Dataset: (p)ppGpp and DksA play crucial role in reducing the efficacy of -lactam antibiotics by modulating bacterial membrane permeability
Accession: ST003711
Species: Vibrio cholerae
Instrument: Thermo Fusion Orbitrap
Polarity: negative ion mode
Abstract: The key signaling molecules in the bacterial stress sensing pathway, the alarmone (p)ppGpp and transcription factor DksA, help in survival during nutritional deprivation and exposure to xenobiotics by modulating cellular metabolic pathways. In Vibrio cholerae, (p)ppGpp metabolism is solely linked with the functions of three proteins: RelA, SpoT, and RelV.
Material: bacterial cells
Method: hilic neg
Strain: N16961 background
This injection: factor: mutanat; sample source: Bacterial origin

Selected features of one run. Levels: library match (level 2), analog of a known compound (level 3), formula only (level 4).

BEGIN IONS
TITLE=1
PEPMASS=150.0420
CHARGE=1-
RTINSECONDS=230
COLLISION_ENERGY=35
66.0094 48
78.0092 5 C3N3-
90.0093 2 C4N3-
107.0359 7 C4H3N4-
108.0199 9 C4H2N3O-
126.0304 22
133.0151 100
150.0416 25 precursor
END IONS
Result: [M-H]-, C5H5N5O, Nc1nc2nc[nH]c2c(=O)[nH]1, guanine [level 2]

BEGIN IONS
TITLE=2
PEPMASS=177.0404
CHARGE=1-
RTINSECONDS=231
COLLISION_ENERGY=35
57.0340 8 C3H5O-
57.9449 7
59.0133 11 C2H3O2-
60.0350 6
73.0289 19 C3H5O2-
74.0705 6
75.9152 6
82.0730 7
87.0084 100 C3H3O3-
97.0830 6
117.0188 13 C4H5O4-
END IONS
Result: The ion is C6H9O6-. Estimated probability 1.00.

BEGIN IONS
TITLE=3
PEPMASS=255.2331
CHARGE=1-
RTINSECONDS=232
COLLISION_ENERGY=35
58.9378 1
59.0135 17 C2H3O2-
68.9334 2
219.8448 11
255.2325 100 precursor
END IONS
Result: The ion is C16H31O2-. Estimated probability 1.00.
Ranked candidates for C16H32O2 [M-H]-: Tetradecyl acetate, CCCCCCCCCCCCCCOC(C)=O: 9%; tetradecan-2-yl acetate, CCCCCCCCCCCCC(C)OC(C)=O: 3%; something else: 88%

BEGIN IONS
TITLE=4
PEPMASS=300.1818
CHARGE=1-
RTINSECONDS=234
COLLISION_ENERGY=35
55.0185 4 C3H3O-
77.9173 3
96.9768 3
99.0084 100 C4H3O3-
117.0189 4 C4H5O4-
118.9300 4
150.0416 5
180.2132 3
240.2812 4
277.3053 3
END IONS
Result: Likely formula C15H27NO5 ([M-H]-, ion C15H26NO5-). Estimated probability 0.95.

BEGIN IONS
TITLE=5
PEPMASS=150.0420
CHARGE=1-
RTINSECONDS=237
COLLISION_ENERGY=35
66.0094 48
78.0093 3 C3N3-
82.0405 3 C3H4N3-
90.0093 3 C4N3-
107.0358 8 C4H3N4-
108.0197 7 C4H2N3O-
126.0305 21
133.0151 100
150.0416 25 precursor
END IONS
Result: Putatively guanine (C5H5N5O, [M-H]-): n1c[nH]c2c(=O)[nH]c(N)nc12

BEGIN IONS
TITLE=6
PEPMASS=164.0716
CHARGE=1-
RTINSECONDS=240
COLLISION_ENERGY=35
60.0492 14
72.0086 52 C2H2NO2-
147.0446 100 C9H7O2-
164.0715 33 precursor
END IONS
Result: Likely formula C9H11NO2 ([M-H]-, ion C9H10NO2-). Estimated probability 0.94.
Ranked candidates for C9H11NO2 [M-H]-: Phenylalanine, NC(Cc1ccccc1)C(=O)O: 26%; something else: 74%

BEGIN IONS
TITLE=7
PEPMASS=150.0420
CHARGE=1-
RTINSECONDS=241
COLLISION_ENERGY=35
66.0094 52
78.0092 5 C3N3-
79.8942 4
107.0358 11 C4H3N4-
108.0197 11 C4H2N3O-
110.8828 4
122.9773 3
126.0304 23
133.0151 100
150.0415 24 precursor
END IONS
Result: C5H5N5O, seen as [M-H]-. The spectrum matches guanine, Nc1nc2nc[nH]c2c(=O)[nH]1 (MSI level 2).

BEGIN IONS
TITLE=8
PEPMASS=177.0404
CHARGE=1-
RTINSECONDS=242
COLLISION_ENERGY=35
54.9952 4
55.0659 4
57.0341 7 C3H5O-
59.0134 16 C2H3O2- acetate or sugar cross-ring ion
73.0289 15 C3H5O2-
87.0084 100 C3H3O3-
117.0188 15
129.0186 6 C5H5O4-
END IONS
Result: [M-H]- of 2-keto-3-deoxy-d-gluconic acid (C6H10O6); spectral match. OC(CO)C(O)CC(=O)C(=O)O

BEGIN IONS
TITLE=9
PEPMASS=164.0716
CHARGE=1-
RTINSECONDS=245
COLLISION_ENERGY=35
52.0384 10
62.9708 9
62.9903 9
72.0086 41 C2H2NO2-
91.0548 10 C7H7- (*Cc1ccccc1)
147.0447 100 C9H7O2-
164.0710 28 precursor
END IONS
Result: Best structure, with high confidence: Phenylalanine, NC(Cc1ccccc1)C(=O)O (C9H11NO2, [M-H]-). Class: Carboxylic acids and derivatives. Estimated probability 0.96.
Ranked candidates for C9H11NO2 [M-H]-: Phenylalanine, NC(Cc1ccccc1)C(=O)O: 96%; something else: 4%

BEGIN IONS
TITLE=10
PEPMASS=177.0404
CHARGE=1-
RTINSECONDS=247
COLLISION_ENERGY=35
59.0134 12 C2H3O2-
59.9188 5
73.0289 8 C3H5O2-
75.0140 5
87.0084 100 C3H3O3-
117.0185 7 C4H5O4-
129.0188 7 C5H5O4-
131.9267 5
149.0963 5
END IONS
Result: Likely formula C6H10O6 ([M-H]-, ion C6H9O6-). Estimated probability 0.97.

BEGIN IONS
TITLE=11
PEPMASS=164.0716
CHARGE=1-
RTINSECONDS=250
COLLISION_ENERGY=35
70.9161 8
72.0087 51 C2H2NO2-
93.0313 8
98.0071 8
147.0446 100 C9H7O2-
164.0712 38 precursor
END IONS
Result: Likely formula C9H11NO2 ([M-H]-, ion C9H10NO2-). Estimated probability 0.97.
Ranked candidates for C9H11NO2 [M-H]-: Phenylalanine, NC(Cc1ccccc1)C(=O)O: 26%; something else: 74%

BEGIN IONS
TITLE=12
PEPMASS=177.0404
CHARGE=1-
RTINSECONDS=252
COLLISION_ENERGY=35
57.0342 6 C3H5O-
59.0133 15 C2H3O2- acetate or sugar cross-ring ion
64.9480 5
73.0290 11 C3H5O2-
85.0290 5 C4H5O2-
87.0084 100 C3H3O3-
118.1004 5
128.8710 5
129.0188 9 C5H5O4-
END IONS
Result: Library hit: 2-keto-3-deoxy-d-gluconic acid; C6H10O6; [M-H]-; O=C(O)C(=O)CC(O)C(O)CO.

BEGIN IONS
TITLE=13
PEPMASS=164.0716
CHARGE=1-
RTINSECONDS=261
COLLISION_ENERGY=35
72.0087 55 C2H2NO2-
91.0217 5
91.0549 7 C7H7- (*Cc1ccccc1)
106.0605 5
147.0446 100 C9H7O2-
164.0709 29 precursor
END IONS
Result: Best structure, with high confidence: Phenylalanine, NC(Cc1ccccc1)C(=O)O (C9H11NO2, [M-H]-). Estimated probability 0.97.
Ranked candidates for C9H11NO2 [M-H]-: Phenylalanine, NC(Cc1ccccc1)C(=O)O: 97%; something else: 3%

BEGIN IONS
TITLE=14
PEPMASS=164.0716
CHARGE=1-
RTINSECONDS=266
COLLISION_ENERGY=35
72.0088 54 C2H2NO2-
85.9020 4
91.0548 9 C7H7- (*Cc1ccccc1)
128.0347 6
147.0446 100 C9H7O2-
164.0712 40 precursor
END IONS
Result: Best structure, with high confidence: Phenylalanine, NC(Cc1ccccc1)C(=O)O (C9H11NO2, [M-H]-). Class: Carboxylic acids and derivatives. Estimated probability 0.97.
Ranked candidates for C9H11NO2 [M-H]-: Phenylalanine, NC(Cc1ccccc1)C(=O)O: 97%; something else: 3%

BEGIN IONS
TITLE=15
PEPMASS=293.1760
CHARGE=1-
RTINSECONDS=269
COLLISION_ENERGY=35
85.9516 11
96.9593 15
117.0019 12
123.8947 10
220.1465 43 C14H20O2-•
221.1543 100 C14H21O2-
236.1049 51 C13H16O4-•
237.0288 11
248.8905 11
END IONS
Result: The ion is C17H25O4-. Estimated probability 1.00.

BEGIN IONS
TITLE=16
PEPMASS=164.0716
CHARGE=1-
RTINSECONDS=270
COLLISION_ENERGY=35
72.0087 42 C2H2NO2-
91.0548 7 C7H7- (*Cc1ccccc1)
128.0347 22
139.0005 4
147.0447 100 C9H7O2-
164.0714 35 precursor
END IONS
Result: Best structure, with high confidence: Phenylalanine, NC(Cc1ccccc1)C(=O)O (C9H11NO2, [M-H]-). Estimated probability 0.96.
Ranked candidates for C9H11NO2 [M-H]-: Phenylalanine, NC(Cc1ccccc1)C(=O)O: 96%; something else: 4%

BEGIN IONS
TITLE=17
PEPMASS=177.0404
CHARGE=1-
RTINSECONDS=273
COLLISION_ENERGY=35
54.8965 9
59.0134 23 C2H3O2-
74.8751 10
87.0084 100 C3H3O3-
108.9298 10
END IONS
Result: The ion is C6H9O6-. Estimated probability 1.00.

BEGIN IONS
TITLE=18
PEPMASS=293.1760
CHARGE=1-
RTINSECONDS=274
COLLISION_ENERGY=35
57.9364 11
110.8986 14
149.9834 16
149.9903 19
150.0179 18
220.1463 38 C14H20O2-•
221.1541 100 C14H21O2-
236.1049 56 C13H16O4-•
END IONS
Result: The ion is C17H25O4-. Estimated probability 1.00.

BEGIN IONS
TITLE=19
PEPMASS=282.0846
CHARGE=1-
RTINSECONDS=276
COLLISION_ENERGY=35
61.9879 5
107.0357 3 C4H3N4-
108.0198 10 C4H2N3O-
126.0305 5 C4H4N3O2-
133.0151 37
150.0417 100 C5H4N5O- (*n1cnc2c(=O)nc(N)[nH]c21)
151.0259 3
282.0841 11 precursor
END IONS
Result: Neutral formula C10H13N5O5 ([M-H]-); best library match Guanosine, SMILES Nc1nc(=O)c2ncn(C3OC(CO)C(O)C3O)c2[nH]1.

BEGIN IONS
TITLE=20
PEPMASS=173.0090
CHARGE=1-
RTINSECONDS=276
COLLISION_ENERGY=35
68.0529 7
85.0291 100 C4H5O2-
86.0402 7
95.0382 6
111.0812 8
123.8398 6
149.8592 7
149.9699 8
149.9984 8
150.0123 9
162.0025 6
END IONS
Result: The ion is C6H5O6-. Estimated probability 0.95.

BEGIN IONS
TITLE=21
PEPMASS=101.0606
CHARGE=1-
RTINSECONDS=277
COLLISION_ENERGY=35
57.0341 22 C3H5O-
59.0134 100 C2H3O2-
61.9589 15
75.0176 15
END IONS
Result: The ion is C5H9O2-. Estimated probability 0.98.

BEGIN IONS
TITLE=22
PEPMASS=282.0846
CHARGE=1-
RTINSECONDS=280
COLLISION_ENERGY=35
107.0359 4 C4H3N4-
108.0199 12 C4H2N3O-
126.0305 4 C4H4N3O2-
133.0151 35
150.0417 100 C5H4N5O- (*n1cnc2c(=O)nc(N)[nH]c21)
151.0257 8
282.0840 12 precursor
END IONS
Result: C10H13N5O5, seen as [M-H]-. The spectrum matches Guanosine, Nc1nc(=O)c2ncn(C3OC(CO)C(O)C3O)c2[nH]1 (MSI level 2).

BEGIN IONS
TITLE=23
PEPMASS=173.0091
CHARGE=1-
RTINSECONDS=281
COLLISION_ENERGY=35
85.0291 100 C4H5O2-
111.0082 12 C5H3O3-
129.0187 12 C5H5O4-
164.9951 5
END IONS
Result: The ion is C6H5O6-. Estimated probability 1.00.

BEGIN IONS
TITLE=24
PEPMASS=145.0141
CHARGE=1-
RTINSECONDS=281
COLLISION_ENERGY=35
57.0342 52 C3H5O-
59.0134 45 C2H3O2-
73.0290 16 C3H5O2-
90.1020 11
100.9330 11
101.0240 100 C4H5O3-
110.0302 10
121.1479 10
END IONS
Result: The ion is C5H5O5-. Estimated probability 0.99.

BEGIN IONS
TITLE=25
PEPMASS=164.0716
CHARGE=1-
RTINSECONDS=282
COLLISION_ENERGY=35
72.0087 55 C2H2NO2-
91.0549 7 C7H7- (*Cc1ccccc1)
147.0447 100 C9H7O2-
164.0710 32 precursor
END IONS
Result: Best structure, with high confidence: Phenylalanine, NC(Cc1ccccc1)C(=O)O (C9H11NO2, [M-H]-). Estimated probability 0.97.
Ranked candidates for C9H11NO2 [M-H]-: Phenylalanine, NC(Cc1ccccc1)C(=O)O: 97%; something else: 3%

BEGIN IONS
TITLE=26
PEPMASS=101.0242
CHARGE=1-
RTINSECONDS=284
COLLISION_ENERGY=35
57.0341 7 C3H5O-
59.0135 100 C2H3O2-
60.0167 7
86.1134 6
END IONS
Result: The ion is C4H5O3-. Estimated probability 0.97.

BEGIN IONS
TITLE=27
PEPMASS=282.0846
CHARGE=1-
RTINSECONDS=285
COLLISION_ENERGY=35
107.0359 4 C4H3N4-
108.0199 10 C4H2N3O-
126.0304 5 C4H4N3O2-
133.0151 33
150.0416 100 C5H4N5O- (*n1cnc2c(=O)nc(N)[nH]c21)
151.0255 4
282.0838 13 precursor
END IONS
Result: Neutral formula C10H13N5O5 ([M-H]-); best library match Guanosine, SMILES OCC1OC(n2cnc3c(=O)nc(N)[nH]c32)C(O)C1O.

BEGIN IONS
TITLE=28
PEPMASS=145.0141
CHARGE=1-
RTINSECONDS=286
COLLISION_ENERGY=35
57.0342 55 C3H5O-
59.0134 19 C2H3O2-
73.0289 17 C3H5O2-
100.8517 3
100.9334 4
101.0240 100 C4H5O3-
102.9904 3
145.0135 5 precursor
END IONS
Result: Likely formula C5H6O5 ([M-H]-, ion C5H5O5-). Estimated probability 0.98.
Ranked candidates for C5H6O5 [M-H]-: Alpha-ketoglutaric acid, O=C(O)CCC(=O)C(=O)O: 50%; Acetonedicarboxylic acid, O=C(O)CC(=O)CC(=O)O: 20%; something else: 30%

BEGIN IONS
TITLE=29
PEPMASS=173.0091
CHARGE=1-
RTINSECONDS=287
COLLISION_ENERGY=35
81.0714 4
85.0291 100 C4H5O2-
111.0083 12 C5H3O3-
129.0188 10 C5H5O4-
145.8460 4
END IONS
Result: The ion is C6H5O6-. Class: Carboxylic acids and derivatives. Estimated probability 1.00.

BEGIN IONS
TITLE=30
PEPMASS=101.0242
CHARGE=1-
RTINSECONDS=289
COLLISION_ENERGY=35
57.0340 7 C3H5O-
59.0135 100 C2H3O2-
60.0168 10
END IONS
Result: The ion is C4H5O3-. Estimated probability 0.97.

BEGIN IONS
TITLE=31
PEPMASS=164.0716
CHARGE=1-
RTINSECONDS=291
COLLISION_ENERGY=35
51.0389 18
60.0840 18
72.0086 45 C2H2NO2-
139.9951 18
147.0446 100 C9H7O2-
164.0712 34 precursor
END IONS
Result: Likely formula C9H11NO2 ([M-H]-, ion C9H10NO2-). Estimated probability 0.98.
Ranked candidates for C9H11NO2 [M-H]-: Phenylalanine, NC(Cc1ccccc1)C(=O)O: 32%; something else: 68%

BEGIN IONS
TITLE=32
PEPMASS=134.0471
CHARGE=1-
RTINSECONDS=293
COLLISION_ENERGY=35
75.0070 14
92.0251 23 C4H2N3-
99.9255 18
107.0357 63 C4H3N4-
117.9717 20
134.0470 100 precursor
END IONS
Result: Likely formula C5H5N5 ([M-H]-, ion C5H4N5-). Estimated probability 0.97.
Ranked candidates for C5H5N5 [M-H]-: Adenine, Nc1nc[nH]c2ncnc1-2: 32%; something else: 68%

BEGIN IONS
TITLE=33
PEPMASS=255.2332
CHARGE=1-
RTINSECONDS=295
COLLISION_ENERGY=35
59.0135 17 C2H3O2-
86.9158 2
92.9659 2
105.0868 2
219.8451 5
255.2326 100 precursor
END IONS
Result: The ion is C16H31O2-. Estimated probability 0.94.
Ranked candidates for C16H32O2 [M-H]-: tetradecan-2-yl acetate, CCCCCCCCCCCCC(C)OC(C)=O: 4%; Tetradecyl acetate, CCCCCCCCCCCCCCOC(C)=O: 4%; tetradecan-6-yl acetate, CCCCCCCCC(CCCCC)OC(C)=O: 3%; something else: 89%
